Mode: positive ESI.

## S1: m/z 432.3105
414.301 [100] = C26H40NO3+ loss of H2O; 432.311 [64] = C26H42NO4+ precursor; 396.290 [18] = C26H38NO2+ loss of 2 H2O; 109.101 [18] = C8H13+; 147.081 [13] = C10H11O+; 119.086 [12] = C9H11+; 121.101 [12] = C9H13+; 179.143 [11] = C12H19O+; 98.097 [10] = C6H12N+; 151.112 [10] = C10H15O+; 133.101 [10] = C10H13+; 192.138 [10] = C12H18NO+; 135.117 [9] = C10H15+; 95.049 [9] = C6H7O+; 149.096 [9] = C10H13O+; 149.133 [9] = C11H17+; 107.086 [9] = C8H11+; 111.044 [8] = C6H7O2+
Result: The ion is C26H42NO4+. Elutes at 11.2 min.

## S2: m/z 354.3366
116.071 [100]; 97.101 [73] = C7H13+; 81.070 [52] = C6H9+; 83.086 [48] = C6H11+; 95.086 [44] = C7H11+; 111.117 [36] = C8H15+; 109.101 [30] = C8H13+; 319.299 [28] = C22H39O+ loss of H2O + NH3; 354.340 [17] = C22H44NO2+ precursor; 121.101 [17] = C9H13+; 123.117 [16] = C9H15+; 95.016 [15]; 301.289 [14] = C22H37+ loss of 2 H2O + NH3; 337.311 [14] = C22H41O2+ loss of NH3; 155.143 [13] = C10H19O+; 135.117 [13] = C10H15+; 85.101 [12] = C6H13+; 309.316 [11] = C21H41O+ loss of CH3NO
Result: The ion is C22H44NO2+. Elutes at 11.2 min.

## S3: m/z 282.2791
282.279 [100] = C18H36NO+ precursor; 97.101 [57] = C7H13+; 83.086 [51] = C6H11+; 247.242 [43] = C18H31+ loss of H2O + NH3; 95.085 [35] = C7H11+; 265.253 [35] = C18H33O+ loss of NH3; 135.117 [33] = C10H15+; 81.070 [29] = C6H9+; 111.117 [27] = C8H15+; 121.101 [25] = C9H13+; 149.132 [24] = C11H17+; 109.101 [23] = C8H13+; 114.091 [21] = C6H12NO+; 100.076 [19] = C5H10NO+; 111.080 [17] = C7H11O+; 97.065 [17] = C6H9O+; 107.085 [16] = C8H11+; 93.070 [13] = C7H9+
Result: The ion is C18H36NO+. Likely class: Fatty Acyls. Possibly formed in the source. Elutes at 11.2 min.

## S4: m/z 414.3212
144.066 [100] = C6H10NO3+; 176.092 [64] = C7H14NO4+; 116.071 [58] = C5H10NO2+; 84.045 [38] = C4H6NO+; 158.081 [30] = C7H12NO3+; 98.060 [23] = C5H8NO+; 159.065 [8] = C7H11O4+; 414.321 [3] = C23H44NO5+ precursor; 95.085 [3]; 354.300 [3]; 382.295 [2]; 85.101 [2]; 109.101 [2]
Result: Ion C23H44NO5+, likely [M+H]+ of C23H43NO5; structure open. Elutes at 11.3 min.
Structure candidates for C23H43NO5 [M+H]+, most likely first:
  30% dimethyl 2-(hexadecanoylamino)pentanedioate, CCCCCCCCCCCCCCCC(=O)NC(CCC(=O)OC)C(=O)OC
  70% not listed

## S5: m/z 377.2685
261.185 [100] = C17H25O2+; 345.243 [81] = C22H33O3+ loss of CH4O; 191.107 [70] = C12H15O2+; 135.117 [41] = C10H15+; 231.159 [41] = C12H23O4+; 153.127 [33] = C10H17O+; 377.270 [19] = C23H37O4+ precursor; 85.065 [18] = C5H9O+; 203.143 [14] = C14H19O+; 163.112 [14] = C11H15O+; 81.070 [13] = C6H9+; 107.085 [13] = C8H11+; 317.248 [12] = C21H33O2+ loss of C2H4O2; 93.070 [12] = C7H9+; 97.065 [12] = C6H9O+; 95.086 [11] = C7H11+; 177.127 [9] = C12H17O+; 79.054 [8] = C6H7+
Result: The ion is C23H37O4+. Elutes at 11.3 min.

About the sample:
Source given for the study: environmental samples
Acquired on: Q Exactive
Extract: solid phase extraction (PPL), methanol
Method: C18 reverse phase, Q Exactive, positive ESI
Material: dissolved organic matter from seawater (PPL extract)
Project: Lab ETNP 2017 and 2018
Keywords: DOM, marine metabolomes
MassIVE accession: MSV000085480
